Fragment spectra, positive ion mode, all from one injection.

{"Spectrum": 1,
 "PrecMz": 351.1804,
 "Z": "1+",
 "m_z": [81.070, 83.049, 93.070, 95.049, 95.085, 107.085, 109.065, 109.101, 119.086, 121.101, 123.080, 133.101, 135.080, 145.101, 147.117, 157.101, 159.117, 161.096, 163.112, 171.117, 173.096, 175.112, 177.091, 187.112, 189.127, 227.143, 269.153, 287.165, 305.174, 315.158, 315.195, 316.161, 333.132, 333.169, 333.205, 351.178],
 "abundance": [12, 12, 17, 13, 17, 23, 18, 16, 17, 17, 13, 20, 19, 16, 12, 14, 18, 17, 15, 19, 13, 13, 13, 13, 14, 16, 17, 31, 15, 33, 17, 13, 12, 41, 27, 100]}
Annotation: Not annotated. Elutes at 6.2 min.

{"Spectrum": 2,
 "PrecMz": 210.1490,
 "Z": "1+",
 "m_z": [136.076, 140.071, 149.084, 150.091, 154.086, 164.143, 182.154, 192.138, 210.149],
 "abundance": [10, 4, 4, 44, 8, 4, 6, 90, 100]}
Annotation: Ion C12H20NO2+, likely [M+H]+ of C12H19NO2; structure open. Elutes at 6.2 min.
Peak assignments: m/z 136.076 C8H10NO+ (loss of C4H10O); m/z 150.091 C9H12NO+ (loss of C3H8O); m/z 154.086 C8H12NO2+ (loss of C4H8); m/z 164.143 C11H18N+ (loss of CH2O2); m/z 182.154 C11H20NO+ (loss of CO); m/z 192.138 C12H18NO+ (loss of H2O); m/z 210.149 C12H20NO2+ precursor

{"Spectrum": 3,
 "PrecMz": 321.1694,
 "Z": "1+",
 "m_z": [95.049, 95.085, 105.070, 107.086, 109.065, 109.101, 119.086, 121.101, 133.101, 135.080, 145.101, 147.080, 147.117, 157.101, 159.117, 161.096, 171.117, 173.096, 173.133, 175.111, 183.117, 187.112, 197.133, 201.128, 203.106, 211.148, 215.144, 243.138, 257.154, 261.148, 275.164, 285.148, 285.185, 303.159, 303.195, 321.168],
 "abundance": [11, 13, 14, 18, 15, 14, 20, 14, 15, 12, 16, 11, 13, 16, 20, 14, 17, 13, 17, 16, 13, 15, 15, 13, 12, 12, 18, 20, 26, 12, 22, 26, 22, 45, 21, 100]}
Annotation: Ion C18H25O5+, likely [M+H]+ of C18H24O5; structure open. Elutes at 6.2 min.
Peak assignments: m/z 95.049 C6H7O+; m/z 95.085 C7H11+; m/z 105.070 C8H9+; m/z 107.086 C8H11+; m/z 109.065 C7H9O+; m/z 109.101 C8H13+; m/z 119.086 C9H11+; m/z 135.080 C9H11O+; m/z 147.080 C10H11O+; m/z 147.117 C11H15+; m/z 157.101 C12H13+; m/z 161.096 C11H13O+; m/z 171.117 C13H15+; m/z 173.096 C12H13O+; m/z 173.133 C13H17+; m/z 175.111 C12H15O+; m/z 183.117 C14H15+; m/z 187.112 C13H15O+; m/z 197.133 C15H17+; m/z 201.128 C14H17O+; m/z 203.106 C13H15O2+; m/z 211.148 C16H19+; m/z 215.144 C15H19O+; m/z 243.138 C16H19O2+ (loss of C2H6O3); m/z 257.154 C17H21O2+ (loss of CH2O2 + H2O); m/z 261.148 C16H21O3+ (loss of C2H4O2); m/z 275.164 C17H23O3+ (loss of CH2O2); m/z 285.148 C18H21O3+ (loss of 2 H2O); m/z 303.159 C18H23O4+ (loss of H2O); m/z 321.168 C18H25O5+ precursor

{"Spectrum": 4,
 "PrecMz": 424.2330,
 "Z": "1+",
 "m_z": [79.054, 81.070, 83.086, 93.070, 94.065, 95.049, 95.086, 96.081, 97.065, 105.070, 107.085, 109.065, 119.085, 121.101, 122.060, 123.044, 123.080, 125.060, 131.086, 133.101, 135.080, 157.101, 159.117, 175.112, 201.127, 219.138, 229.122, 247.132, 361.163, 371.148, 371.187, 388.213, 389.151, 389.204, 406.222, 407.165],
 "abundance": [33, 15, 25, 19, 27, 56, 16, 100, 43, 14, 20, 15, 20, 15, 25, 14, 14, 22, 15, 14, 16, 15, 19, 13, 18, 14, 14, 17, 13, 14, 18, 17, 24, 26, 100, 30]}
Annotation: The ion is C22H34NO7+. Elutes at 6.2 min.
Peak assignments: m/z 79.054 C6H7+; m/z 81.070 C6H9+; m/z 83.086 C6H11+; m/z 93.070 C7H9+; m/z 94.065 C6H8N+; m/z 95.049 C6H7O+; m/z 95.086 C7H11+; m/z 96.081 C6H10N+; m/z 97.065 C6H9O+; m/z 105.070 C8H9+; m/z 107.085 C8H11+; m/z 109.065 C7H9O+; m/z 119.085 C9H11+; m/z 122.060 C7H8NO+; m/z 123.044 C7H7O2+; m/z 123.080 C8H11O+; m/z 125.060 C7H9O2+; m/z 131.086 C10H11+; m/z 135.080 C9H11O+; m/z 157.101 C12H13+; m/z 175.112 C12H15O+; m/z 201.127 C14H17O+; m/z 219.138 C14H19O2+; m/z 229.122 C15H17O2+; m/z 247.132 C15H19O3+; m/z 361.163 C20H25O6+ (loss of C2H9NO); m/z 371.187 C22H27O5+ (loss of 2 H2O + NH3); m/z 388.213 C22H30NO5+ (loss of 2 H2O); m/z 406.222 C22H32NO6+ (loss of H2O)

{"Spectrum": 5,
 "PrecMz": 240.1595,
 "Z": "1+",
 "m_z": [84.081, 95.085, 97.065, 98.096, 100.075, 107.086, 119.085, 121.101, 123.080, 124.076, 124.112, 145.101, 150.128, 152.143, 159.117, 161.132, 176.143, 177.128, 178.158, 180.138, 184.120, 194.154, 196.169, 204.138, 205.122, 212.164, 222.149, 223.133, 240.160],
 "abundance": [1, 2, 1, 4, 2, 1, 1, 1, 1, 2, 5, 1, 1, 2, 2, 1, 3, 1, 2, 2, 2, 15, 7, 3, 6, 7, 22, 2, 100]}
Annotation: The ion is C13H22NO3+. Elutes at 6.3 min.
Peak assignments: m/z 84.081 C5H10N+; m/z 95.085 C7H11+; m/z 97.065 C6H9O+; m/z 98.096 C6H12N+; m/z 100.075 C5H10NO+; m/z 107.086 C8H11+; m/z 119.085 C9H11+; m/z 123.080 C8H11O+; m/z 124.076 C7H10NO+; m/z 124.112 C8H14N+; m/z 150.128 C10H16N+ (loss of C3H6O3); m/z 152.143 C10H18N+ (loss of C3H4O3); m/z 161.132 C12H17+ (loss of CH5NO3); m/z 176.143 C12H18N+ (loss of CH2O2 + H2O); m/z 177.128 C12H17O+ (loss of CH5NO2); m/z 178.158 C12H20N+ (loss of CH2O3); m/z 180.138 C11H18NO+ (loss of C2H4O2); m/z 194.154 C12H20NO+ (loss of CH2O2); m/z 196.169 C12H22NO+ (loss of CO2); m/z 204.138 C13H18NO+ (loss of 2 H2O); m/z 205.122 C13H17O2+ (loss of H2O + NH3); m/z 212.164 C12H22NO2+ (loss of CO); m/z 222.149 C13H20NO2+ (loss of H2O); m/z 223.133 C13H19O3+ (loss of NH3); m/z 240.160 C13H22NO3+ precursor

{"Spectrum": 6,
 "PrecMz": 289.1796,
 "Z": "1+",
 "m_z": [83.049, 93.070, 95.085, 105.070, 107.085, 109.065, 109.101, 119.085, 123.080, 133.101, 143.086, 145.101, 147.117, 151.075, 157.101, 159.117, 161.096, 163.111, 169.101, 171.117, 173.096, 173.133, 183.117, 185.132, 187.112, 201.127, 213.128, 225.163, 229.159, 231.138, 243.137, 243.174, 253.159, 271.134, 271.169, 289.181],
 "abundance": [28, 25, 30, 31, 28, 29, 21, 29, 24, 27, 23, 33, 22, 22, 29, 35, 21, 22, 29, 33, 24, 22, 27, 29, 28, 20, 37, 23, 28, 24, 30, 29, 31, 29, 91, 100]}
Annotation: The ion is C18H25O3+. Elutes at 6.3 min.
Peak assignments: m/z 83.049 C5H7O+; m/z 93.070 C7H9+; m/z 95.085 C7H11+; m/z 105.070 C8H9+; m/z 107.085 C8H11+; m/z 109.065 C7H9O+; m/z 109.101 C8H13+; m/z 119.085 C9H11+; m/z 123.080 C8H11O+; m/z 143.086 C11H11+; m/z 147.117 C11H15+; m/z 151.075 C9H11O2+; m/z 157.101 C12H13+; m/z 161.096 C11H13O+; m/z 163.111 C11H15O+; m/z 169.101 C13H13+; m/z 171.117 C13H15+; m/z 173.096 C12H13O+; m/z 173.133 C13H17+; m/z 183.117 C14H15+; m/z 185.132 C14H17+; m/z 187.112 C13H15O+; m/z 201.127 C14H17O+ (loss of C4H8O2); m/z 213.128 C15H17O+ (loss of C3H8O2); m/z 229.159 C16H21O+ (loss of C2H4O2); m/z 231.138 C15H19O2+ (loss of C3H6O); m/z 243.137 C16H19O2+ (loss of C2H6O); m/z 243.174 C17H23O+ (loss of CH2O2); m/z 253.159 C18H21O+ (loss of 2 H2O); m/z 271.169 C18H23O2+ (loss of H2O); m/z 289.181 C18H25O3+ precursor

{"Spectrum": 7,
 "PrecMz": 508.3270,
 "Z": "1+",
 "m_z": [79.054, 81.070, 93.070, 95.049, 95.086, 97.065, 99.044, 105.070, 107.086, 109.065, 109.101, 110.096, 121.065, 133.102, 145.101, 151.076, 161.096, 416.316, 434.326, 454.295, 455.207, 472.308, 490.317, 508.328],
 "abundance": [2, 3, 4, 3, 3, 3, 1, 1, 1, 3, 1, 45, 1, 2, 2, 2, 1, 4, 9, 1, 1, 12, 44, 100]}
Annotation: The ion is C28H46NO7+. Elutes at 6.3 min.
Peak assignments: m/z 81.070 C6H9+; m/z 93.070 C7H9+; m/z 95.049 C6H7O+; m/z 95.086 C7H11+; m/z 97.065 C6H9O+; m/z 109.065 C7H9O+; m/z 110.096 C7H12N+; m/z 416.316 C26H42NO3+ (loss of C2H4O4); m/z 434.326 C26H44NO4+ (loss of C2H2O3); m/z 490.317 C28H44NO6+ (loss of H2O); m/z 508.328 C28H46NO7+ precursor

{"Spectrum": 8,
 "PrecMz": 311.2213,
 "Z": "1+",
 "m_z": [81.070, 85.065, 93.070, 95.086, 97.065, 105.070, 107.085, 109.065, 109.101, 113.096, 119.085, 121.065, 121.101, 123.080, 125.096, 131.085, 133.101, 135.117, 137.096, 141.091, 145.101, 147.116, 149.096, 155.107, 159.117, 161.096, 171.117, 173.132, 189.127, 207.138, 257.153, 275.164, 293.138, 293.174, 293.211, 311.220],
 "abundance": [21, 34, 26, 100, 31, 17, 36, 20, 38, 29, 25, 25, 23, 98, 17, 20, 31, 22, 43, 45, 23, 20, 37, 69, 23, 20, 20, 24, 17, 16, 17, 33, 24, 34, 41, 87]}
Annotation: The ion is C18H31O4+. Elutes at 6.3 min.
Peak assignments: m/z 81.070 C6H9+; m/z 85.065 C5H9O+; m/z 93.070 C7H9+; m/z 95.086 C7H11+; m/z 97.065 C6H9O+; m/z 105.070 C8H9+; m/z 107.085 C8H11+; m/z 109.065 C7H9O+; m/z 109.101 C8H13+; m/z 113.096 C7H13O+; m/z 119.085 C9H11+; m/z 121.065 C8H9O+; m/z 123.080 C8H11O+; m/z 125.096 C8H13O+; m/z 131.085 C10H11+; m/z 135.117 C10H15+; m/z 137.096 C9H13O+; m/z 141.091 C8H13O2+; m/z 147.116 C11H15+; m/z 149.096 C10H13O+; m/z 155.107 C9H15O2+; m/z 161.096 C11H13O+; m/z 171.117 C13H15+; m/z 207.138 C13H19O2+; m/z 293.211 C18H29O3+ (loss of H2O); m/z 311.220 C18H31O4+ precursor

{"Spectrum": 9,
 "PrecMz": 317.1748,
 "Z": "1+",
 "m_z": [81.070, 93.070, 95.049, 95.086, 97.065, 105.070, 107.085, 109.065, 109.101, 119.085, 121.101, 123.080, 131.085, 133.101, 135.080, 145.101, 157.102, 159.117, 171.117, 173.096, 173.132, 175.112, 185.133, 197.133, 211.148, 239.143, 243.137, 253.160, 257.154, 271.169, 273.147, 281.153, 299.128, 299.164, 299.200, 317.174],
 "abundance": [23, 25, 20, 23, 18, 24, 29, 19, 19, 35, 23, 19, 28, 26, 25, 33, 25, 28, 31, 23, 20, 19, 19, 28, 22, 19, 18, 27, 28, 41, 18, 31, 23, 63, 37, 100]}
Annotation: The ion is C19H25O4+. Elutes at 6.3 min.
Peak assignments: m/z 81.070 C6H9+; m/z 93.070 C7H9+; m/z 95.049 C6H7O+; m/z 95.086 C7H11+; m/z 97.065 C6H9O+; m/z 105.070 C8H9+; m/z 107.085 C8H11+; m/z 109.065 C7H9O+; m/z 109.101 C8H13+; m/z 119.085 C9H11+; m/z 123.080 C8H11O+; m/z 131.085 C10H11+; m/z 135.080 C9H11O+; m/z 157.102 C12H13+; m/z 171.117 C13H15+; m/z 173.096 C12H13O+; m/z 173.132 C13H17+; m/z 175.112 C12H15O+; m/z 185.133 C14H17+; m/z 197.133 C15H17+; m/z 211.148 C16H19+; m/z 239.143 C17H19O+ (loss of C2H6O3); m/z 243.137 C16H19O2+ (loss of C3H6O2); m/z 257.154 C17H21O2+ (loss of C2H4O2); m/z 271.169 C18H23O2+ (loss of CH2O2); m/z 273.147 C17H21O3+ (loss of C2H4O); m/z 281.153 C19H21O2+ (loss of 2 H2O); m/z 299.164 C19H23O3+ (loss of H2O); m/z 317.174 C19H25O4+ precursor

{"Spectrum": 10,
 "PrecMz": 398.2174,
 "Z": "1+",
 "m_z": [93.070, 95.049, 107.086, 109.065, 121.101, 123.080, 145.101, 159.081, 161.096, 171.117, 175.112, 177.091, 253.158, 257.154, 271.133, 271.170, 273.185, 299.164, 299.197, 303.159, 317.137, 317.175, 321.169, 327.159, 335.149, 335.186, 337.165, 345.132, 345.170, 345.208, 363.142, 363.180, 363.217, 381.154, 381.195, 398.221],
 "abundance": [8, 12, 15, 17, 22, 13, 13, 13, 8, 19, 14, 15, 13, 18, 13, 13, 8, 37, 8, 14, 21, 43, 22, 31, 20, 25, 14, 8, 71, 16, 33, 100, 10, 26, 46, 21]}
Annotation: Ion C20H32NO7+, likely [M+NH4]+ of C20H28O7; structure open. Elutes at 6.3 min.
Peak assignments: m/z 93.070 C7H9+; m/z 95.049 C6H7O+; m/z 107.086 C8H11+; m/z 109.065 C7H9O+; m/z 123.080 C8H11O+; m/z 159.081 C11H11O+; m/z 161.096 C11H13O+; m/z 171.117 C13H15+; m/z 175.112 C12H15O+; m/z 177.091 C11H13O2+; m/z 253.158 C18H21O+; m/z 257.154 C17H21O2+; m/z 271.133 C17H19O3+; m/z 271.170 C18H23O2+; m/z 273.185 C18H25O2+; m/z 299.164 C19H23O3+ (loss of CH9NO4); m/z 303.159 C18H23O4+ (loss of C2H9NO3); m/z 317.137 C18H21O5+ (loss of C2H11NO2); m/z 317.175 C19H25O4+ (loss of CH7NO3); m/z 321.169 C18H25O5+ (loss of C2H7NO2); m/z 327.159 C20H23O4+ (loss of H9NO3); m/z 335.149 C18H23O6+ (loss of C2H9NO); m/z 335.186 C19H27O5+ (loss of CH5NO2); m/z 337.165 C18H25O6+ (loss of C2H7NO); m/z 345.170 C20H25O5+ (loss of 2 H2O + NH3); m/z 363.180 C20H27O6+ (loss of H2O + NH3); m/z 398.221 C20H32NO7+ precursor

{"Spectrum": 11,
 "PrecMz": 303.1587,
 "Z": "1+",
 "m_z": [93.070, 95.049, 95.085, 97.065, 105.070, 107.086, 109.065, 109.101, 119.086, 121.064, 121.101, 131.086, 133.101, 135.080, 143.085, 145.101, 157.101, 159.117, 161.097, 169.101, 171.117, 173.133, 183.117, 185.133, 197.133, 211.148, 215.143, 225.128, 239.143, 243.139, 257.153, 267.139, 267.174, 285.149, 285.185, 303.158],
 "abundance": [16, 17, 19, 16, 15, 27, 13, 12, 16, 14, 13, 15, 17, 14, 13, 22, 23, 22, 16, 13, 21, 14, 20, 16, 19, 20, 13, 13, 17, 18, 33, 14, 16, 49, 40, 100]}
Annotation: The ion is C18H23O4+. Elutes at 6.4 min.
Peak assignments: m/z 93.070 C7H9+; m/z 95.049 C6H7O+; m/z 95.085 C7H11+; m/z 97.065 C6H9O+; m/z 105.070 C8H9+; m/z 107.086 C8H11+; m/z 109.065 C7H9O+; m/z 109.101 C8H13+; m/z 119.086 C9H11+; m/z 121.064 C8H9O+; m/z 131.086 C10H11+; m/z 135.080 C9H11O+; m/z 143.085 C11H11+; m/z 157.101 C12H13+; m/z 161.097 C11H13O+; m/z 169.101 C13H13+; m/z 171.117 C13H15+; m/z 173.133 C13H17+; m/z 183.117 C14H15+; m/z 185.133 C14H17+; m/z 197.133 C15H17+; m/z 211.148 C16H19+ (loss of C2H4O4); m/z 215.143 C15H19O+ (loss of C3H4O3); m/z 225.128 C16H17O+ (loss of C2H6O3); m/z 239.143 C17H19O+ (loss of CH2O2 + H2O); m/z 243.139 C16H19O2+ (loss of C2H4O2); m/z 257.153 C17H21O2+ (loss of CH2O2); m/z 285.149 C18H21O3+ (loss of H2O); m/z 303.158 C18H23O4+ precursor

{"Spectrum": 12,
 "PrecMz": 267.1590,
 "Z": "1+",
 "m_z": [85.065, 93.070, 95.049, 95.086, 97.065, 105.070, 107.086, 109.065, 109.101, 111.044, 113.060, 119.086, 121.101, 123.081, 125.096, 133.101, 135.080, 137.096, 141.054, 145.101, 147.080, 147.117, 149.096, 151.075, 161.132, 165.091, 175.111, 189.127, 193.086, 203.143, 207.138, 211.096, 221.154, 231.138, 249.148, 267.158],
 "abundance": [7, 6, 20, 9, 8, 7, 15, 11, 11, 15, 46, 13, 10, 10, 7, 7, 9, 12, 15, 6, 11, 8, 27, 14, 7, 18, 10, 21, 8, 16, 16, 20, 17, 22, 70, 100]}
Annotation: The ion is C15H23O4+. Elutes at 6.4 min.
Peak assignments: m/z 85.065 C5H9O+; m/z 93.070 C7H9+; m/z 95.049 C6H7O+; m/z 95.086 C7H11+; m/z 97.065 C6H9O+; m/z 105.070 C8H9+; m/z 107.086 C8H11+; m/z 109.065 C7H9O+; m/z 109.101 C8H13+; m/z 111.044 C6H7O2+; m/z 113.060 C6H9O2+; m/z 119.086 C9H11+; m/z 123.081 C8H11O+; m/z 125.096 C8H13O+; m/z 135.080 C9H11O+; m/z 137.096 C9H13O+; m/z 141.054 C7H9O3+; m/z 147.080 C10H11O+; m/z 147.117 C11H15+; m/z 149.096 C10H13O+; m/z 151.075 C9H11O2+; m/z 161.132 C12H17+; m/z 165.091 C10H13O2+; m/z 175.111 C12H15O+ (loss of C3H8O3); m/z 189.127 C13H17O+ (loss of C2H6O3); m/z 193.086 C11H13O3+ (loss of C4H10O); m/z 203.143 C14H19O+ (loss of CH2O2 + H2O); m/z 207.138 C13H19O2+ (loss of C2H4O2); m/z 211.096 C11H15O4+ (loss of C4H8); m/z 221.154 C14H21O2+ (loss of CH2O2); m/z 231.138 C15H19O2+ (loss of 2 H2O); m/z 249.148 C15H21O3+ (loss of H2O); m/z 267.158 C15H23O4+ precursor

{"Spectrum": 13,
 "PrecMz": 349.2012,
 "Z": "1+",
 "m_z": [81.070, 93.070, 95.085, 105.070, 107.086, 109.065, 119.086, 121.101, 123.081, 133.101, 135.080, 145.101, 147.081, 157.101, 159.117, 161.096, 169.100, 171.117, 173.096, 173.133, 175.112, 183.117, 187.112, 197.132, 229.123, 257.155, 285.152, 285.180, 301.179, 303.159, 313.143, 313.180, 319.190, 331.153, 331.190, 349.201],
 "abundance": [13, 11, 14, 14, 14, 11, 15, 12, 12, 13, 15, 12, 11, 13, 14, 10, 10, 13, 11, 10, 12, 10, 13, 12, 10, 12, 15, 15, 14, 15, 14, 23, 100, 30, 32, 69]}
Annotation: The ion is C20H29O5+. Elutes at 6.4 min.
Peak assignments: m/z 81.070 C6H9+; m/z 93.070 C7H9+; m/z 95.085 C7H11+; m/z 105.070 C8H9+; m/z 107.086 C8H11+; m/z 109.065 C7H9O+; m/z 119.086 C9H11+; m/z 123.081 C8H11O+; m/z 135.080 C9H11O+; m/z 147.081 C10H11O+; m/z 157.101 C12H13+; m/z 161.096 C11H13O+; m/z 169.100 C13H13+; m/z 171.117 C13H15+; m/z 173.096 C12H13O+; m/z 173.133 C13H17+; m/z 175.112 C12H15O+; m/z 183.117 C14H15+; m/z 187.112 C13H15O+; m/z 197.132 C15H17+; m/z 229.123 C15H17O2+; m/z 257.155 C17H21O2+ (loss of C3H8O3); m/z 301.179 C19H25O3+ (loss of CH4O2); m/z 303.159 C18H23O4+ (loss of C2H6O); m/z 313.180 C20H25O3+ (loss of 2 H2O); m/z 319.190 C19H27O4+ (loss of CH2O); m/z 331.190 C20H27O4+ (loss of H2O); m/z 349.201 C20H29O5+ precursor

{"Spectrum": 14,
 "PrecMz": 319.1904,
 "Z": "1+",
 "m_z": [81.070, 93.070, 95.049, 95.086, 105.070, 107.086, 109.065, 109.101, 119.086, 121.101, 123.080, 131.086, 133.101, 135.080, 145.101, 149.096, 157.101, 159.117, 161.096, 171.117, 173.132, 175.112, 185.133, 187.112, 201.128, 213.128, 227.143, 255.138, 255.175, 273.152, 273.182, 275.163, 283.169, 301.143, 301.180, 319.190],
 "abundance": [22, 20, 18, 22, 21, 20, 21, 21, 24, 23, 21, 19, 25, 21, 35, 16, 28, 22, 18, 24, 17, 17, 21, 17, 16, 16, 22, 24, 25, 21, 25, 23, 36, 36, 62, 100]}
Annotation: The ion is C19H27O4+. Co-elutes with scan 13, which gives this ion as a fragment: possibly formed in the source. Elutes at 6.4 min.
Peak assignments: m/z 81.070 C6H9+; m/z 93.070 C7H9+; m/z 95.049 C6H7O+; m/z 95.086 C7H11+; m/z 105.070 C8H9+; m/z 107.086 C8H11+; m/z 109.065 C7H9O+; m/z 109.101 C8H13+; m/z 119.086 C9H11+; m/z 123.080 C8H11O+; m/z 131.086 C10H11+; m/z 135.080 C9H11O+; m/z 149.096 C10H13O+; m/z 157.101 C12H13+; m/z 161.096 C11H13O+; m/z 171.117 C13H15+; m/z 173.132 C13H17+; m/z 175.112 C12H15O+; m/z 185.133 C14H17+; m/z 187.112 C13H15O+; m/z 201.128 C14H17O+; m/z 213.128 C15H17O+; m/z 227.143 C16H19O+ (loss of C3H8O3); m/z 255.138 C17H19O2+ (loss of C2H8O2); m/z 255.175 C18H23O+ (loss of CH2O2 + H2O); m/z 283.169 C19H23O2+ (loss of 2 H2O); m/z 301.180 C19H25O3+ (loss of H2O); m/z 319.190 C19H27O4+ precursor

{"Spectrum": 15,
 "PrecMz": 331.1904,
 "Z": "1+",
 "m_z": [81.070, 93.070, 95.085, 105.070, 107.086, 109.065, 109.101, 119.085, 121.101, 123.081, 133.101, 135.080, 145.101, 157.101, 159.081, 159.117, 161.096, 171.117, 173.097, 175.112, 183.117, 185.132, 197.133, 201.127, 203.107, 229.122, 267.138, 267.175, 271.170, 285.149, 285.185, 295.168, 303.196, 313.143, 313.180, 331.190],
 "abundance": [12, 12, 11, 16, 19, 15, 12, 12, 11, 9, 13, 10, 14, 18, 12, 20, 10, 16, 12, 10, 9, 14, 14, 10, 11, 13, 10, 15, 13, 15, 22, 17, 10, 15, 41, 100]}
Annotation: The ion is C20H27O4+. May be an in-source fragment of scan 13. Elutes at 6.4 min.
Peak assignments: m/z 81.070 C6H9+; m/z 93.070 C7H9+; m/z 95.085 C7H11+; m/z 105.070 C8H9+; m/z 107.086 C8H11+; m/z 109.065 C7H9O+; m/z 109.101 C8H13+; m/z 119.085 C9H11+; m/z 123.081 C8H11O+; m/z 135.080 C9H11O+; m/z 157.101 C12H13+; m/z 159.081 C11H11O+; m/z 161.096 C11H13O+; m/z 171.117 C13H15+; m/z 173.097 C12H13O+; m/z 175.112 C12H15O+; m/z 183.117 C14H15+; m/z 185.132 C14H17+; m/z 197.133 C15H17+; m/z 201.127 C14H17O+; m/z 203.107 C13H15O2+; m/z 229.122 C15H17O2+; m/z 267.138 C18H19O2+ (loss of C2H8O2); m/z 267.175 C19H23O+ (loss of CH2O2 + H2O); m/z 271.170 C18H23O2+ (loss of C2H4O2); m/z 285.149 C18H21O3+ (loss of C2H6O); m/z 285.185 C19H25O2+ (loss of CH2O2); m/z 295.168 C20H23O2+ (loss of 2 H2O); m/z 303.196 C19H27O3+ (loss of CO); m/z 313.180 C20H25O3+ (loss of H2O); m/z 331.190 C20H27O4+ precursor

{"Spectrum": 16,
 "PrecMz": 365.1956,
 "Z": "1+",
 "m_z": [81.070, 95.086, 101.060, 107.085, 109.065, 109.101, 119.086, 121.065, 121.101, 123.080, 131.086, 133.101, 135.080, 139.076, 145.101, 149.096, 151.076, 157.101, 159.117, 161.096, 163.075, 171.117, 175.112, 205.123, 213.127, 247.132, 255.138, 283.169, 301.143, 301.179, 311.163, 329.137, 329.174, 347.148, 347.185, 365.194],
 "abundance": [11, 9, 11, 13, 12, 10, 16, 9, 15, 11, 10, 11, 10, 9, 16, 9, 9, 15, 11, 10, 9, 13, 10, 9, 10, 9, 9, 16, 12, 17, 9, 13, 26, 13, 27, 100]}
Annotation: Ion C20H29O6+, likely [M+H]+ of C20H28O6; structure open. Elutes at 6.5 min.
Peak assignments: m/z 81.070 C6H9+; m/z 95.086 C7H11+; m/z 101.060 C5H9O2+; m/z 107.085 C8H11+; m/z 109.065 C7H9O+; m/z 109.101 C8H13+; m/z 119.086 C9H11+; m/z 121.065 C8H9O+; m/z 123.080 C8H11O+; m/z 131.086 C10H11+; m/z 135.080 C9H11O+; m/z 139.076 C8H11O2+; m/z 149.096 C10H13O+; m/z 151.076 C9H11O2+; m/z 157.101 C12H13+; m/z 161.096 C11H13O+; m/z 163.075 C10H11O2+; m/z 171.117 C13H15+; m/z 175.112 C12H15O+; m/z 205.123 C13H17O2+; m/z 213.127 C15H17O+; m/z 247.132 C15H19O3+; m/z 255.138 C17H19O2+; m/z 283.169 C19H23O2+ (loss of CH6O4); m/z 301.143 C18H21O4+ (loss of C2H8O2); m/z 301.179 C19H25O3+ (loss of CH2O2 + H2O); m/z 329.174 C20H25O4+ (loss of 2 H2O); m/z 347.185 C20H27O5+ (loss of H2O); m/z 365.194 C20H29O6+ precursor

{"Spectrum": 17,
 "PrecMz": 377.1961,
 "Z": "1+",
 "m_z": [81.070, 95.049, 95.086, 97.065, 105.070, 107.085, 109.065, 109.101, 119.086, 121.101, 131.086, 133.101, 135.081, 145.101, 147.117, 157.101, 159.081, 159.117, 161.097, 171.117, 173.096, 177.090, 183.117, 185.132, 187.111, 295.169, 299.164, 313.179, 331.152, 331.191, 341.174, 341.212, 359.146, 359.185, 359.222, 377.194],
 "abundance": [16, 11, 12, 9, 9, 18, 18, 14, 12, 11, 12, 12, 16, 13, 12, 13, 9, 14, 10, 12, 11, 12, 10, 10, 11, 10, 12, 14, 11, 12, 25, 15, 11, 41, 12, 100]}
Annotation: The ion is C21H29O6+. Elutes at 6.5 min.
Peak assignments: m/z 81.070 C6H9+; m/z 95.049 C6H7O+; m/z 95.086 C7H11+; m/z 97.065 C6H9O+; m/z 105.070 C8H9+; m/z 107.085 C8H11+; m/z 109.065 C7H9O+; m/z 109.101 C8H13+; m/z 119.086 C9H11+; m/z 131.086 C10H11+; m/z 135.081 C9H11O+; m/z 147.117 C11H15+; m/z 157.101 C12H13+; m/z 159.081 C11H11O+; m/z 161.097 C11H13O+; m/z 171.117 C13H15+; m/z 173.096 C12H13O+; m/z 177.090 C11H13O2+; m/z 183.117 C14H15+; m/z 185.132 C14H17+; m/z 187.111 C13H15O+; m/z 295.169 C20H23O2+ (loss of CH6O4); m/z 299.164 C19H23O3+ (loss of C2H6O3); m/z 313.179 C20H25O3+ (loss of CH2O2 + H2O); m/z 331.191 C20H27O4+ (loss of CH2O2); m/z 341.174 C21H25O4+ (loss of 2 H2O); m/z 359.185 C21H27O5+ (loss of H2O); m/z 377.194 C21H29O6+ precursor

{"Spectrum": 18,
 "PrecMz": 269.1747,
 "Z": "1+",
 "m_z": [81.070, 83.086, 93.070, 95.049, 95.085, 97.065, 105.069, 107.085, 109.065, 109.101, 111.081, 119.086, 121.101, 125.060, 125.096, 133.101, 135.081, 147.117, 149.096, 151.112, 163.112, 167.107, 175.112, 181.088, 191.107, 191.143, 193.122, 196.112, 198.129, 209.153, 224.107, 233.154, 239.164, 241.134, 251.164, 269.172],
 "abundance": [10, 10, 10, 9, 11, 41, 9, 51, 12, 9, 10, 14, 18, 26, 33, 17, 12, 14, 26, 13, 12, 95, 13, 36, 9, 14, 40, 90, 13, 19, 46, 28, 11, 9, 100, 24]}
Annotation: The ion is C15H25O4+. Elutes at 6.5 min.
Peak assignments: m/z 81.070 C6H9+; m/z 83.086 C6H11+; m/z 93.070 C7H9+; m/z 95.049 C6H7O+; m/z 95.085 C7H11+; m/z 97.065 C6H9O+; m/z 105.069 C8H9+; m/z 107.085 C8H11+; m/z 109.065 C7H9O+; m/z 109.101 C8H13+; m/z 111.081 C7H11O+; m/z 119.086 C9H11+; m/z 125.060 C7H9O2+; m/z 125.096 C8H13O+; m/z 135.081 C9H11O+; m/z 147.117 C11H15+; m/z 149.096 C10H13O+; m/z 151.112 C10H15O+; m/z 163.112 C11H15O+; m/z 167.107 C10H15O2+; m/z 175.112 C12H15O+ (loss of C3H10O3); m/z 191.107 C12H15O2+ (loss of C3H10O2); m/z 191.143 C13H19O+ (loss of C2H6O3); m/z 193.122 C12H17O2+ (loss of C3H8O2); m/z 209.153 C13H21O2+ (loss of C2H4O2); m/z 233.154 C15H21O2+ (loss of 2 H2O); m/z 239.164 C14H23O3+ (loss of CH2O); m/z 251.164 C15H23O3+ (loss of H2O); m/z 269.172 C15H25O4+ precursor

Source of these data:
Source given for the study: environmental samples
Acquired on: Q Exactive
Sample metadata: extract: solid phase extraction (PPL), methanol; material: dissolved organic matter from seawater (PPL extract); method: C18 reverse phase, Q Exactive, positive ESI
Data set: Lab ETNP 2017 and 2018
